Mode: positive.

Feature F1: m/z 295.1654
strong (>30%): 86.0965 [C5H12N+] 295.1653 [precursor]
medium (5-30%): 101.0598 [C5H9O2+ (C10H14N2O2 lost)] 136.0762 [C8H10NO+ (C7H13NO3 lost)] 195.1133 [C10H15N2O2+ (C5H8O2 lost)]
weak (<5%): 55.0548 [C4H7+] 59.0496 [C3H7O+] 70.0654 [C4H8N+] 72.0811 [C4H10N+] 83.0492 [C5H7O+] 84.0444 84.0809 [C5H10N+] 85.0285 [C4H5O2+] 87.0441 [C4H7O2+] 87.0999 90.9766 97.0285 97.0761 99.0439 [C5H7O2+ (C10H16N2O2 lost)] 113.0596 [C6H9O2+ (C9H14N2O2 lost)] 120.0809 [C8H10N+ (C7H13NO4 lost)] 122.0715 123.0792 126.0917 133.0764 [C8H9N2+ (C7H14O4 lost)] 137.0791 143.0704 [C7H11O3+ (C8H12N2O lost)] 157.0207 177.1023 182.0818 [C9H12NO3+ (C6H11NO lost)] 196.1168 197.1287 [C10H17N2O2+ (C5H6O2 lost)] 201.2406 249.9800 269.0892 277.1543 [C15H21N2O3+ (H2O lost)]
Annotation: Likely formula C15H22N2O4 ([M+H]+, ion C15H23N2O4+). (p = 0.78). RT = 130 s

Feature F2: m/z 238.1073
strong (>30%): 136.0760 [C8H10NO+ (C4H6O3 lost)] 182.0817 [C9H12NO3+ (C3H4O lost)] 192.1022 [C11H14NO2+ (CH2O2 lost)]
medium (5-30%): 55.0548 89.0598 [C4H9O2+ (C8H7NO2 lost)] 101.0599 133.0862 [C6H13O3+ (C6H3NO lost)] 137.0795 138.0918 146.0967 152.0709 164.1071 165.0549 [C9H9O3+ (C3H7NO lost)] 193.1059 210.1128 217.0386
weak (<5%): 57.0339 [C3H5O+ (C9H11NO3 lost)] 59.0496 95.0858 111.0551 118.1063 119.0496 [C8H7O+ (C4H9NO3 lost)] 120.0810 123.0441 [C7H7O2+ (C5H9NO2 lost)] 127.0751 147.0443 [C9H7O2+ (C3H9NO2 lost)] 165.1102 166.0580 175.0791 183.0847 194.0818 199.0276 206.9054 216.9501 235.0496 238.1067 [precursor]
Annotation: [M+H]+ of C12H15NO4; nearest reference CCC(=O)NC(Cc1ccc(O)cc1)C(=O)O, or a close isomer. RT = 124 s

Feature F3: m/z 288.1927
strong (>30%): 72.0811 [C4H10N+] 86.0965 [C5H12N+] 129.1025 [C6H13N2O+ (C7H13NO3 lost)]
medium (5-30%): 90.9767 130.1059 132.1022 [C6H14NO2+ (C7H12N2O2 lost)] 143.1181 [C7H15N2O+ (C6H11NO3 lost)] 157.0972 171.1129
weak (<5%): 55.0547 [C4H7+] 70.0654 [C4H8N+] 84.0807 [C5H10N+] 112.0757 [C6H10NO+ (C7H16N2O3 lost)] 264.8729
Annotation: Level 3: related to the [M+H]+ ion of ValylIsoleucine, CCC(C)C(NC(=O)C(N)C(C)C)C(=O)O, with +C2H3NO (+57.0215 Da). Likely C13H25N3O4, observed as [M+H]+. The formula is firmer than the structure. RT = 126 s

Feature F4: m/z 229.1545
strong (>30%): 70.0654 [C4H8N+ (C7H13NO3 lost)]
medium (5-30%): 72.0810 [C4H10N+ (C7H11NO3 lost)] 86.0965 [C5H12N+ (C6H9NO3 lost)] 116.0708 [C5H10NO2+ (C6H11NO lost)] 126.0917 [C7H12NO+ (C4H9NO2 lost)] 138.0917 [C8H12NO+ (C3H9NO2 lost)] 142.0685 144.0808 [C10H10N+ (CH11NO3 lost)] 152.0708 [C8H10NO2+ (C3H11NO lost)] 156.0843 170.0638 170.0815 [C8H12NO3+ (C3H9N lost)] 212.1282 [C11H18NO3+ (NH3 lost)] 229.1550 [precursor]
weak (<5%): 71.0688 75.0266 84.0811 95.0856 100.0758 [C5H10NO+ (C6H11NO2 lost)] 111.0804 112.9403 129.1026 142.0737 153.0745 155.1181 [C8H15N2O+ (C3H6O2 lost)] 158.0962 166.0327 166.0867 170.9377 183.0766 185.1081 185.1287 192.9111 193.1228 194.1175 212.0916
Annotation: Likely formula C11H20N2O3 ([M+H]+, ion C11H21N2O3+). Class: Carboxylic acids and derivatives. (p = 0.94). RT = 121 s

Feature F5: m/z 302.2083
strong (>30%): 72.0810 [C4H10N+] 86.0965 [C5H12N+] 143.1182 [C7H15N2O+ (C7H13NO3 lost)] 157.1336 [C8H17N2O+ (C6H11NO3 lost)] 171.1127 [C8H15N2O2+ (C6H13NO2 lost)]
medium (5-30%): 69.0702 [C5H9+] 70.0655 [C4H8N+] 73.0845 84.0809 [C5H10N+] 90.9766 100.0756 [C5H10NO+] 101.0599 [C5H9O2+] 112.0758 [C6H10NO+ (C8H18N2O3 lost)] 116.0707 [C5H10NO2+ (C9H18N2O2 lost)] 120.0810 [C8H10N+ (C6H18N2O4 lost)] 128.1071 [C7H14NO+ (C7H14N2O3 lost)] 129.1025 [C6H13N2O+ (C8H15NO3 lost)] 132.1023 [C6H14NO2+ (C8H14N2O2 lost)] 140.0709 [C7H10NO2+ (C7H18N2O2 lost)] 144.1214 148.0607 [C5H10NO4+ (C9H18N2 lost)] 158.1539 [C9H20NO+ (C5H8N2O3 lost)] 186.1493 [C10H20NO2+ (C4H8N2O2 lost)] 195.0491 195.0922 210.1245 217.1185 [C9H17N2O4+ (C5H11N lost)] 257.1872 [C13H25N2O3+ (CH3NO lost)] 279.3487 285.1233
weak (<5%): 55.0548 [C4H7+] 79.9090 158.1376 183.0651 185.1287 [C9H17N2O2+ (C5H11NO2 lost)] 280.9920
Annotation: Likely formula C14H27N3O4 ([M+H]+, ion C14H28N3O4+). (p = 0.95). RT = 123 s.
Structure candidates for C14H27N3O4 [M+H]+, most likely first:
- 17% Ala-Val-Ile, CCC(C)C(NC(=O)C(NC(=O)C(C)N)C(C)C)C(=O)O
- 12% Ala-Val-Leu, CC(C)CC(NC(=O)C(NC(=O)C(C)N)C(C)C)C(=O)O
- 71% something else

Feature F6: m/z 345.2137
strong (>30%): 70.0655 [C4H8N+] 72.0810 [C4H10N+] 86.0965 [C5H12N+] 186.1241 [C8H16N3O2+ (C7H13NO3 lost)] 187.1082 [C8H15N2O3+ (C7H14N2O2 lost)] 200.1398 [C9H18N3O2+ (C6H11NO3 lost)] 201.1240 [C9H17N2O3+ (C6H12N2O2 lost)]
medium (5-30%): 74.0603 [C3H8NO+] 84.0810 [C5H10N+] 89.0598 [C4H9O2+] 91.8882 114.0916 [C6H12NO+] 116.0708 [C5H10NO2+] 118.0862 [C5H12NO2+] 127.0869 [C6H11N2O+] 129.1026 [C6H13N2O+] 132.1020 [C6H14NO2+] 133.0619 [C4H9N2O3+] 133.0863 [C6H13O3+] 136.0760 [C8H10NO+] 141.1025 [C7H13N2O+] 142.0867 [C7H12NO2+] 143.1184 [C7H15N2O+] 146.1052 155.1182 [C8H15N2O+ (C7H14N2O4 lost)] 169.0971 [C8H13N2O2+ (C7H16N2O3 lost)] 177.1122 [C8H17O4+ (C7H12N4O lost)] 183.1132 [C9H15N2O2+ (C6H14N2O3 lost)] 186.0768 [C8H12NO4+ (C7H17N3O lost)] 187.1444 [C9H19N2O2+ (C6H10N2O3 lost)] 190.0719 [C7H12NO5+ (C8H17N3 lost)] 204.0636 214.1192 [C9H16N3O3+ (C6H13NO2 lost)] 215.1026 [C9H15N2O4+ (C6H14N2O lost)] 228.1346 [C10H18N3O3+ (C5H11NO2 lost)] 327.2018 [C15H27N4O4+ (H2O lost)]
Annotation: Likely formula C15H28N4O5 ([M+H]+, ion C15H29N4O5+). (p = 0.93). RT = 127 s

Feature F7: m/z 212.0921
strong (>30%): 166.0864 [C9H12NO2+ (CH2O2 lost)] 194.0816 [C10H12NO3+ (H2O lost)]
medium (5-30%): 55.0547 [C4H7+ (C6H7NO4 lost)] 88.0757 [C4H10NO+ (C6H4O3 lost)] 101.0598 [C5H9O2+ (C5H5NO2 lost)] 112.0394 [C5H6NO2+ (C5H8O2 lost)] 167.0897 195.0851 212.0921 [precursor]
weak (<5%): 83.0493 86.0964 146.0926 148.0762 150.0913 152.0709
Annotation: Likely formula C10H13NO4 ([M+H]+, ion C10H14NO4+). (p = 0.97). RT = 128 s.
Structure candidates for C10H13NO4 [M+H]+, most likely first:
- 7% 4-(3-methyl-2,5-dioxopyrrol-1-yl)pentanoic acid, CC1=CC(=O)N(C(C)CCC(=O)O)C1=O
- 3% 3-methyl-4-(3-methyl-2,5-dioxopyrrol-1-yl)butanoic acid, CC1=CC(=O)N(CC(C)CC(=O)O)C1=O
- 90% something else

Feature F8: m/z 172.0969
strong (>30%): 126.0916 [C7H12NO+ (CH2O2 lost)] 154.1228 156.1020
medium (5-30%): 55.0547 [C4H7+ (C4H7NO3 lost)] 69.0338 [C4H5O+ (C4H9NO2 lost)] 72.0811 [C4H10N+ (C4H4O3 lost)] 83.0857 [C6H11+ (C2H3NO3 lost)] 100.1121 [C6H14N+ (C2O3 lost)] 112.0759 [C6H10NO+ (C2H4O2 lost)] 127.0949 130.9668 142.1467 148.9771 172.0969 [precursor]
weak (<5%): 69.0702 83.0493 [C5H7O+ (C3H7NO2 lost)] 84.0808 86.0965 89.0710 95.0855 [C7H11+ (CH3NO3 lost)] 97.0648 98.0601 98.0964 [C6H12N+ (C2H2O3 lost)] 100.0757 107.9505 109.1014 111.0806 113.1075 128.1437 149.9405 149.9616 150.0143 155.1260
Annotation: Likely formula C8H13NO3 ([M+H]+, ion C8H14NO3+). (p = 0.92). RT = 127 s
